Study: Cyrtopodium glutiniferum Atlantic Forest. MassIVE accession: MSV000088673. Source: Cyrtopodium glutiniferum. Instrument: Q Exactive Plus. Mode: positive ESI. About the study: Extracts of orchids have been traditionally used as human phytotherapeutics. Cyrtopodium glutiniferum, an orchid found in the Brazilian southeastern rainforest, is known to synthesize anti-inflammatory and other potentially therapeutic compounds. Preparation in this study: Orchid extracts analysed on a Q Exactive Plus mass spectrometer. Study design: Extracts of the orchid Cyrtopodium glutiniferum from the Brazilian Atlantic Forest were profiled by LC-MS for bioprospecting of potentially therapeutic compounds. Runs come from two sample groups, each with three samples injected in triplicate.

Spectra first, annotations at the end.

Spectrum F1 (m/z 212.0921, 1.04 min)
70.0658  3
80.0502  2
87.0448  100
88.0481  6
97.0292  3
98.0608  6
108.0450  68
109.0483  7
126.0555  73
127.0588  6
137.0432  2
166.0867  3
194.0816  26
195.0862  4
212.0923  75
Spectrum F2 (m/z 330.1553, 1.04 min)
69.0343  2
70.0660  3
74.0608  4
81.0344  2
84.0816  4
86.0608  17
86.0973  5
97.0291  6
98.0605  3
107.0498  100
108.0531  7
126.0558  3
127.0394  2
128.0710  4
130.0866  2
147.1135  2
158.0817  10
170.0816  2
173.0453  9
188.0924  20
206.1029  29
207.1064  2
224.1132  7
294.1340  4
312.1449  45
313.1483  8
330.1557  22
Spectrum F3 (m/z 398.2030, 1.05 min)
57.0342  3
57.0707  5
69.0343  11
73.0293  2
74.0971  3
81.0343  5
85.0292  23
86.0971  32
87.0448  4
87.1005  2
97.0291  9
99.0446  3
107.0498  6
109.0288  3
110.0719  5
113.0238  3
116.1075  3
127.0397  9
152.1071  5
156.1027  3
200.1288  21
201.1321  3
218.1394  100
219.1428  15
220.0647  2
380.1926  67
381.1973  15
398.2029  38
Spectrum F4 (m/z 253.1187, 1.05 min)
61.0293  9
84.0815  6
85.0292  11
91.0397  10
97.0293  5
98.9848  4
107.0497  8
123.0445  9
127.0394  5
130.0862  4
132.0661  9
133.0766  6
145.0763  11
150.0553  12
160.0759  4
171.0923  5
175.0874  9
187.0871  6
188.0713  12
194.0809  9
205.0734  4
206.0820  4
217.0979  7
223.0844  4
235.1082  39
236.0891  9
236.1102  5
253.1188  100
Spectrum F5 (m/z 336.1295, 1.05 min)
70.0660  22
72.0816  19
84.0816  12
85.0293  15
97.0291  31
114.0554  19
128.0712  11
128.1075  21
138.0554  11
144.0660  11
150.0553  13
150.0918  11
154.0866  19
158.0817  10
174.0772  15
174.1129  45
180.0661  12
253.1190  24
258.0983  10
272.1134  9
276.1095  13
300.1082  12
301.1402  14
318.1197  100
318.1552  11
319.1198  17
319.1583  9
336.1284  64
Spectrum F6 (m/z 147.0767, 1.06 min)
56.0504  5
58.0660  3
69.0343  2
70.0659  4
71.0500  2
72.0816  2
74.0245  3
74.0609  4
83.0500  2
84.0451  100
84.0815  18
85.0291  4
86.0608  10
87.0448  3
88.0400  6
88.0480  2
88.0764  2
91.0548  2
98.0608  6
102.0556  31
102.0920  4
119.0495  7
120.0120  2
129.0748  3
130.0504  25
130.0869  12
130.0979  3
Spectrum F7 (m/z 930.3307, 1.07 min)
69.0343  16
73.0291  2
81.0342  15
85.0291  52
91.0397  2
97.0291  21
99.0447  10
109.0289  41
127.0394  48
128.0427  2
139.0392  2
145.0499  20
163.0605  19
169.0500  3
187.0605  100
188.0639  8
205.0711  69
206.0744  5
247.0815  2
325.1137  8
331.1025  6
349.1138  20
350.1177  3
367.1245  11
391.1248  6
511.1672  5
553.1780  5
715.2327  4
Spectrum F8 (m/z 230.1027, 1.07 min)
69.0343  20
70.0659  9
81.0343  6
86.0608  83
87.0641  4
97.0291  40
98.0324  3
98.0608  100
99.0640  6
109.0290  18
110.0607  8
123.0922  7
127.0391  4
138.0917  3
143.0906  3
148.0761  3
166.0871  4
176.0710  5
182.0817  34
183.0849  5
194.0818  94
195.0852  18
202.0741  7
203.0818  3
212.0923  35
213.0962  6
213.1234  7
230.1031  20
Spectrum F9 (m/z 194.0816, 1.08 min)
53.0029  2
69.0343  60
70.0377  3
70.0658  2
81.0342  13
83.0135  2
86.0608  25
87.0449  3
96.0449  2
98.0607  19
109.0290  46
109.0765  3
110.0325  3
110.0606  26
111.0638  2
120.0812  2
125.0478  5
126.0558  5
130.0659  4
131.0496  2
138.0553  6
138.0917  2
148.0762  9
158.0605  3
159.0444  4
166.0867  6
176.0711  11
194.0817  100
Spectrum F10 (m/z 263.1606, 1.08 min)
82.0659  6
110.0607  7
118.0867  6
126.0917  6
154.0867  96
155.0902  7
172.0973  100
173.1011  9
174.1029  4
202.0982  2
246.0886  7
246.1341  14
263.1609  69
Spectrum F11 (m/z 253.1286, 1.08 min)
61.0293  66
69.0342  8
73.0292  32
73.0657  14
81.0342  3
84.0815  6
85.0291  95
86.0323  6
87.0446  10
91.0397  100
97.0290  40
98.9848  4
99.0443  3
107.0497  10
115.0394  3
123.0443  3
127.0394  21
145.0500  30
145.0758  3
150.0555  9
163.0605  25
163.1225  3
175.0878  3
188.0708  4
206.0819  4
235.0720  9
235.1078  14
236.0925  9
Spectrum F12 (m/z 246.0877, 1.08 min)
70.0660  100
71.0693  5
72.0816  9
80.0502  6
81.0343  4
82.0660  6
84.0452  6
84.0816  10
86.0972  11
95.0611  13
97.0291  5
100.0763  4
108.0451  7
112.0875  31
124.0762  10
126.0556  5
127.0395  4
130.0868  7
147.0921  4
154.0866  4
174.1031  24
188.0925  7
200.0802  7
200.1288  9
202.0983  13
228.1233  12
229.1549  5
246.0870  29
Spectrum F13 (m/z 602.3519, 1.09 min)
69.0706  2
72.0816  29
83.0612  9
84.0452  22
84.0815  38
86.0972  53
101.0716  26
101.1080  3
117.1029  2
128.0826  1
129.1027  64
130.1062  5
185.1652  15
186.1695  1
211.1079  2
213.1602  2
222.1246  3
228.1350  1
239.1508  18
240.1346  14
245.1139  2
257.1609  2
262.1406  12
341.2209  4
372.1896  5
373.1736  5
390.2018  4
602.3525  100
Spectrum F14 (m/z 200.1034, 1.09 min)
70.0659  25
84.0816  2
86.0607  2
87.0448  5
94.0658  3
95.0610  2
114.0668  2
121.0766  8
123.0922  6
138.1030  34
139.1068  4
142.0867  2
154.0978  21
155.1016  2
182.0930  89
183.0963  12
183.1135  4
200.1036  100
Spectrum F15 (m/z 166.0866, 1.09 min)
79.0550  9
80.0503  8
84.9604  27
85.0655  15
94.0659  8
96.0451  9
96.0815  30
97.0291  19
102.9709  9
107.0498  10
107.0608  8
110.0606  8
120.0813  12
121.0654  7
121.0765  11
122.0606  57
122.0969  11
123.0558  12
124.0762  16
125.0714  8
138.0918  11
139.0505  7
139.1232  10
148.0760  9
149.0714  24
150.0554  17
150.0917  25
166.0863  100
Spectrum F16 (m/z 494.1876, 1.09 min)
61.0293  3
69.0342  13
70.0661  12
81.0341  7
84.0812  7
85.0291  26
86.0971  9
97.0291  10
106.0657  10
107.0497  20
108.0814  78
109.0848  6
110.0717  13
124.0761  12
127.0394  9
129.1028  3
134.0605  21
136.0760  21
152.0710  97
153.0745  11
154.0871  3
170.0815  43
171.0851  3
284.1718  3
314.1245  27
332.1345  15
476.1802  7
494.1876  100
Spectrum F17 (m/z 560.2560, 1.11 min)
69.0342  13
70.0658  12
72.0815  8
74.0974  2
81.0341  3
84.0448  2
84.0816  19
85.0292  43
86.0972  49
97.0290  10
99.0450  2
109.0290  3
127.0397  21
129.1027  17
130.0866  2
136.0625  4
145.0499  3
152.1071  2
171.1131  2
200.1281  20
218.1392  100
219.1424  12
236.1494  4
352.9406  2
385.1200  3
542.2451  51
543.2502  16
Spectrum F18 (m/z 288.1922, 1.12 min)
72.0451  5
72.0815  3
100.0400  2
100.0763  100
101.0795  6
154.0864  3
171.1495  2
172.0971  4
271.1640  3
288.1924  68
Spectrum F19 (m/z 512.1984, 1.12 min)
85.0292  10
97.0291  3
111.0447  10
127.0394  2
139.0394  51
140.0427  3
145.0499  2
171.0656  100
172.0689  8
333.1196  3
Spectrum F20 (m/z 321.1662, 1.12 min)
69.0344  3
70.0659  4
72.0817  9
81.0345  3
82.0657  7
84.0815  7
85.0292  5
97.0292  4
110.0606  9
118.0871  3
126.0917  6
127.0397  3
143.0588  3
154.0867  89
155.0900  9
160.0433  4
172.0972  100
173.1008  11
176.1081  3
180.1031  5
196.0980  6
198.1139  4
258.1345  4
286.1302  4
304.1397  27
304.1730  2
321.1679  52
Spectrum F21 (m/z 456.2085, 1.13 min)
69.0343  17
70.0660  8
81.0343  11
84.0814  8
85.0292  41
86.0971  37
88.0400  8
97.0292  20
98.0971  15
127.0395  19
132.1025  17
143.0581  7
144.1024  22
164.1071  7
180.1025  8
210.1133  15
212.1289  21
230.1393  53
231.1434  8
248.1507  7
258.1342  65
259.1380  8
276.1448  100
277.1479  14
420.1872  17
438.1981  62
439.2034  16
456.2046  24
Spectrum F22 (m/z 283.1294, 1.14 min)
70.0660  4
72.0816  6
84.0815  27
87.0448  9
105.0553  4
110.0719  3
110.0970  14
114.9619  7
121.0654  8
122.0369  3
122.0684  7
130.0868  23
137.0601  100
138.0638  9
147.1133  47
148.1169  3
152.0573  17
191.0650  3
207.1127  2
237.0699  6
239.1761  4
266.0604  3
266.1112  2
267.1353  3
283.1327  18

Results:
F1 (212.0921): Fragment formulas: 194.0816 C10H12NO3+, 126.0555 C6H8NO2+, 108.0450 C6H6NO+, 87.0448 C4H7O2+. Ion formula C10H14NO4+; adduct and structure open. (p = 0.99)
F2 (330.1553): Assigned ions: 312.1449 C15H22NO6+, 107.0498 C7H7O+. Ion C15H24NO7+, likely [M+H]+ of C15H23NO7; structure open. (p = 0.98)
F3 (398.2030): Main product ions: 380.1926 C16H30NO9+, 218.1394 C10H20NO4+. Ion formula C16H32NO10+; adduct and structure open. Class: Organooxygen compounds. (p = 0.97)
F4 (253.1187): Assigned ions: 235.1082 C12H15N2O3+, 188.0713 C11H10NO2+, 150.0553 C8H8NO2+. Ion formula C12H17N2O4+; adduct and structure open. (p = 0.97)
F5 (336.1295): Not annotated.
F6 (147.0767): Ion formula C5H11N2O3+; adduct and structure open.
F7 (930.3307): Ion C34H60NO28+, likely [M+NH4]+ of C34H56O28; structure open. Class: Organooxygen compounds.
F8 (230.1027): Ion formula C10H16NO5+; adduct and structure open.
F9 (194.0816): Peaks explained: 110.0606 C6H8NO+, 109.0290 C6H5O2+, 86.0608 C4H8NO+, 69.0343 C4H5O+. Ion formula C10H12NO3+; adduct and structure open. Possibly formed in the source. (p = 1.00)
F10 (263.1606): Peaks explained: 246.1341 C11H20NO5+, 172.0973 C8H14NO3+, 154.0867 C8H12NO2+. Ion C11H23N2O5+, likely [M+H]+ of C11H22N2O5; structure open. (p = 0.86)
F11 (253.1286): Ion C10H21O7+, likely [M+H]+ of C10H20O7; structure open.
F12 (246.0877): Best ion formula, uncertain: C12H12N3O3+.
F13 (602.3519): Ion C26H48N7O9+, likely [M+H]+ of C26H47N7O9; structure open. Class: Carboxylic acids and derivatives.
Possible structures for C26H47N7O9 [M+H]+ (probability): CCC(C)C(N)C(=O)NC(C(=O)NC(CCC(N)=O)C(=O)NC(CCCCN)C(=O)NC(CC(=O)O)C(=O)O)C(C)C (in silico), p=12%; not listed, p=88%
F14 (200.1034): Fragments: 182.0930 C8H12N3O2+, 154.0978 C7H12N3O+, 138.1030 C7H12N3+, 70.0659 C4H8N+. Ion formula C8H14N3O3+; adduct and structure open. (p = 0.99)
F15 (166.0866): Ion formula C9H12NO2+; adduct and structure open.
F16 (494.1876): Ion C20H32NO13+, likely [M+H]+ of C20H31NO13; structure open. Class: Pyridines and derivatives.
Possible structures for C20H31NO13 [M+H]+ (probability): Cc1ncc(COC2OC(CO)C(OC3OC(CO)C(O)C(O)C3O)C(O)C2O)c(CO)c1O, p=10%; Cc1ncc(COC2(COC3(CO)OC(CO)C(O)C3O)OC(CO)C(O)C2O)c(CO)c1O, p=6%; Cc1ncc(CO)c(COC2OC(COC3OC(CO)C(O)C(O)C3O)C(O)C(O)C2O)c1O, p=5%; Cc1ncc(COC2OC(CO)C(O)C(O)C2O)c(COC2OC(CO)C(O)C(O)C2O)c1O (in silico), p=5%; not listed, p=74%
F17 (560.2560): Fragment formulas: 218.1392 C10H20NO4+, 86.0972 C5H12N+, 85.0292 C4H5O2+. Ion C22H42NO15+, likely [M+H]+ of C22H41NO15; structure open. Class: Organooxygen compounds. (p = 0.98)
F18 (288.1922): Ion formula C13H26N3O4+; adduct and structure open.
F19 (512.1984): Fragments: 171.0656 C8H11O4+, 139.0394 C7H7O3+, 111.0447 C6H7O2+. Ion C20H34NO14+, likely [M+NH4]+ of C20H30O14; structure open. Class: Organooxygen compounds. (p = 0.99)
F20 (321.1662): Ion formula C13H25N2O7+; adduct and structure open.
F21 (456.2085): Ion formula C18H34NO12+; adduct and structure open.
F22 (283.1294): Fragment formulas: 147.1133 C6H15N2O2+, 137.0601 C8H9O2+, 130.0868 C6H12NO2+, 84.0815 C5H10N+. Best ion formula, uncertain: C13H19N2O5+. (p = 0.57)
